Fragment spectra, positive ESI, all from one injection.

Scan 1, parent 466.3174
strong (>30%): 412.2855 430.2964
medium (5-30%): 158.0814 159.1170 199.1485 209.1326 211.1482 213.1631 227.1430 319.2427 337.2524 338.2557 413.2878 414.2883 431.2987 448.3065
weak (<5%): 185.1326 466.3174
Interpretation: C26H43NO6, seen as [M+H]+. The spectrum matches glycocholic acid, CC(CCC(O)=NCC(=O)O)C1CCC2C3C(O)CC4CC(O)CCC4(C)C3CC(O)C12C (MSI level 2). Belongs to Lipids and lipid-like molecules > Steroids and steroid derivatives. RT 3.0 min.
Peaks:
m/z 158.0814 C7H12NO3+ (*C(C)CCC(O)=NCC(=O)O)
m/z 159.1170 C12H15+
m/z 185.1326 C14H17+
m/z 199.1485 C15H19+
m/z 209.1326 C16H17+
m/z 211.1482 C16H19+
m/z 213.1631 C16H21+
m/z 227.1430 C16H19O+
m/z 319.2427 C24H31+
m/z 337.2524 C24H33O+
m/z 412.2855 C26H38NO3+ (3 H2O lost)
m/z 430.2964 C26H40NO4+ (2 H2O lost)
m/z 448.3065 C26H42NO5+ (H2O lost)
m/z 466.3174 C26H44NO6+ (precursor)

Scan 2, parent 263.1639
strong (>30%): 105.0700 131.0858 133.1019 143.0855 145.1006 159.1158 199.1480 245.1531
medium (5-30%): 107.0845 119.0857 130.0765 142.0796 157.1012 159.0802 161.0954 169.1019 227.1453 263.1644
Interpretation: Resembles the [M+H]+ spectrum of a known compound (CC1=CCCC(C)C(=O)C=C2C(C1)OC(=O)C2C, m/z 249.1485); the precursor differs by +CH2. Formula C16H22O3, [M+H]+. The scaffold is a hypothesis. RT 3.7 min.
Peaks:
m/z 105.0700 C8H9+
m/z 107.0845 C8H11+
m/z 119.0857 C9H11+
m/z 131.0858 C10H11+
m/z 133.1019 C10H13+
m/z 143.0855 C11H11+
m/z 145.1006 C11H13+
m/z 157.1012 C12H13+
m/z 159.0802 C11H11O+
m/z 159.1158 C12H15+
m/z 161.0954 C11H13O+
m/z 169.1019 C13H13+ (C3H10O3 lost)
m/z 199.1480 C15H19+ (CH2O2 + H2O lost)
m/z 245.1531 C16H21O2+ (H2O lost)
m/z 263.1644 C16H23O3+ (precursor)

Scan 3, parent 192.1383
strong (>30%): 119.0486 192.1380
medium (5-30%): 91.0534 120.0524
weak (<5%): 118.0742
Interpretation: Composition C12H18NO+; not identified further. Likely class: Benzene and substituted derivatives. (p = 1.00). RT 3.7 min.
Peaks:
m/z 91.0534 C7H7+
m/z 119.0486 C8H7O+ (C4H11N lost)
m/z 192.1380 C12H18NO+ (precursor)

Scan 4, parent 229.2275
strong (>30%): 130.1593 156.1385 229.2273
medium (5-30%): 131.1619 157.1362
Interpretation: C13H29N2O+; most likely C13H28N2O as [M+H]+. No structure assigned. (p = 1.00). RT 4.3 min.
Structure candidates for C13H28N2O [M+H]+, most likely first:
1,1,3-tributylurea, CCCCNC(=O)N(CCCC)CCCC (0.14)
none of these (0.86)
Peaks:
m/z 130.1593 C8H20N+ (C5H9NO lost)
m/z 156.1385 C9H18NO+ (C4H11N lost)
m/z 229.2273 C13H29N2O+ (precursor)

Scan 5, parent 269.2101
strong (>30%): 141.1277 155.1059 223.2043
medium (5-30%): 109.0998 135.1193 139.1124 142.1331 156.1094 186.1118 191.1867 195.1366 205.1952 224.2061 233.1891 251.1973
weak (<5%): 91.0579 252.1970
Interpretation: Composition C16H29O3+; not identified further. (p = 0.95). RT 4.9 min.
Peaks:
m/z 139.1124 C9H15O+
m/z 141.1277 C9H17O+
m/z 155.1059 C9H15O2+
m/z 195.1366 C12H19O2+ (C4H10O lost)
m/z 205.1952 C15H25+ (CH2O2 + H2O lost)
m/z 223.2043 C15H27O+ (CH2O2 lost)
m/z 233.1891 C16H25O+ (2 H2O lost)

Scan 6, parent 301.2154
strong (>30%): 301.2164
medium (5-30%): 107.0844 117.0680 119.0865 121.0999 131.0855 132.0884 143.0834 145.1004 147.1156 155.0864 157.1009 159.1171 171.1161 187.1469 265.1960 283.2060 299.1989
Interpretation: Composition C20H29O2+; not identified further. (p = 0.99). RT 5.2 min.
Peaks:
m/z 107.0844 C8H11+
m/z 119.0865 C9H11+
m/z 131.0855 C10H11+
m/z 145.1004 C11H13+
m/z 155.0864 C12H11+
m/z 157.1009 C12H13+
m/z 159.1171 C12H15+
m/z 171.1161 C13H15+
m/z 187.1469 C14H19+
m/z 265.1960 C20H25+ (2 H2O lost)
m/z 283.2060 C20H27O+ (H2O lost)
m/z 301.2164 C20H29O2+ (precursor)

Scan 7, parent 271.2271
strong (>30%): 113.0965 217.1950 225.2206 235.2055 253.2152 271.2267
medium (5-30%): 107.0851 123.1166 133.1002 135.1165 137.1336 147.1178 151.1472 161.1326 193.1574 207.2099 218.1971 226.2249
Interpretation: C16H31O3+; most likely C16H30O3 as [M+H]+. No structure assigned. (p = 0.91). RT 5.6 min.
Structure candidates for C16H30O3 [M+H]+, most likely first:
10-keto palmitic acid, CCCCCCC(=O)CCCCCCCCC(=O)O (0.27)
none of these (0.73)
Peaks:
m/z 107.0851 C8H11+
m/z 113.0965 C7H13O+
m/z 123.1166 C9H15+
m/z 133.1002 C10H13+
m/z 135.1165 C10H15+
m/z 147.1178 C11H15+
m/z 151.1472 C11H19+
m/z 193.1574 C13H21O+ (C3H10O2 lost)
m/z 207.2099 C15H27+ (CH2O2 + H2O lost)
m/z 217.1950 C16H25+ (3 H2O lost)
m/z 225.2206 C15H29O+ (CH2O2 lost)
m/z 235.2055 C16H27O+ (2 H2O lost)
m/z 253.2152 C16H29O2+ (H2O lost)
m/z 271.2267 C16H31O3+ (precursor)

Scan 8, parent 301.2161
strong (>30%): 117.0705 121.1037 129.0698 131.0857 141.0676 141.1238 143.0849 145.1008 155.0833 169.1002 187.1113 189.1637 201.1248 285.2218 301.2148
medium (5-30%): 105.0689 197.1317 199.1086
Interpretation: Composition C20H29O2+; not identified further. (p = 1.00). RT 5.9 min.
Peaks:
m/z 105.0689 C8H9+
m/z 117.0705 C9H9+
m/z 129.0698 C10H9+
m/z 131.0857 C10H11+
m/z 143.0849 C11H11+
m/z 145.1008 C11H13+
m/z 169.1002 C13H13+
m/z 187.1113 C13H15O+
m/z 189.1637 C14H21+
m/z 197.1317 C15H17+
m/z 301.2148 C20H29O2+ (precursor)

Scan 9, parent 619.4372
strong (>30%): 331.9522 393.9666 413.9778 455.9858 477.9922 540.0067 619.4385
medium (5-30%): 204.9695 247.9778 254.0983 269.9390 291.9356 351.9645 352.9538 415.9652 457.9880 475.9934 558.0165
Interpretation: Not annotated. RT 6.6 min.

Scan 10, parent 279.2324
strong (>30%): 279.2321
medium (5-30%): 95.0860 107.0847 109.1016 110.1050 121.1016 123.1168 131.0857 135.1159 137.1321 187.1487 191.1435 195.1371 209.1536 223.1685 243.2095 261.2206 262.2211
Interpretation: Composition C18H31O2+; not identified further. (p = 1.00). RT 7.5 min.
Peaks:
m/z 95.0860 C7H11+
m/z 107.0847 C8H11+
m/z 109.1016 C8H13+
m/z 121.1016 C9H13+
m/z 123.1168 C9H15+
m/z 131.0857 C10H11+
m/z 135.1159 C10H15+
m/z 137.1321 C10H17+
m/z 191.1435 C13H19O+ (C5H12O lost)
m/z 195.1371 C12H19O2+ (C6H12 lost)
m/z 209.1536 C13H21O2+ (C5H10 lost)
m/z 223.1685 C14H23O2+ (C4H8 lost)
m/z 243.2095 C18H27+ (2 H2O lost)
m/z 261.2206 C18H29O+ (H2O lost)
m/z 279.2321 C18H31O2+ (precursor)

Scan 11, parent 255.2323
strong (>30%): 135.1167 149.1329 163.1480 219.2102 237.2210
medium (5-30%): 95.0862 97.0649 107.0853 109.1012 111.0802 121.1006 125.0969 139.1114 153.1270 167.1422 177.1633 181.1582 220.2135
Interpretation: Composition C16H31O2+; not identified further. (p = 1.00). RT 7.8 min.
Peaks:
m/z 95.0862 C7H11+
m/z 97.0649 C6H9O+
m/z 107.0853 C8H11+
m/z 109.1012 C8H13+
m/z 111.0802 C7H11O+
m/z 121.1006 C9H13+
m/z 125.0969 C8H13O+
m/z 135.1167 C10H15+
m/z 139.1114 C9H15O+
m/z 153.1270 C10H17O+
m/z 167.1422 C11H19O+ (C5H12O lost)
m/z 177.1633 C13H21+ (C3H10O2 lost)
m/z 181.1582 C12H21O+ (C4H10O lost)
m/z 219.2102 C16H27+ (2 H2O lost)
m/z 237.2210 C16H29O+ (H2O lost)

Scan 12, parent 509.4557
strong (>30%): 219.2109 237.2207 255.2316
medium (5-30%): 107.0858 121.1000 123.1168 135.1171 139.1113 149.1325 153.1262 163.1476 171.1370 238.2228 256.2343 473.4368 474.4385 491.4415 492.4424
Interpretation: Composition C32H61O4+; not identified further. (p = 1.00). RT 7.8 min.
Peaks:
m/z 107.0858 C8H11+
m/z 121.1000 C9H13+
m/z 123.1168 C9H15+
m/z 135.1171 C10H15+
m/z 139.1113 C9H15O+
m/z 149.1325 C11H17+
m/z 163.1476 C12H19+
m/z 171.1370 C10H19O2+
m/z 219.2109 C16H27+
m/z 237.2207 C16H29O+
m/z 255.2316 C16H31O2+
m/z 473.4368 C32H57O2+ (2 H2O lost)

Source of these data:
Source: Cyanobacteria
MS platform: maXis
Title: Cyanobacteria Plate 32 33 34
Keywords: cyanobacterial extracts
Accession: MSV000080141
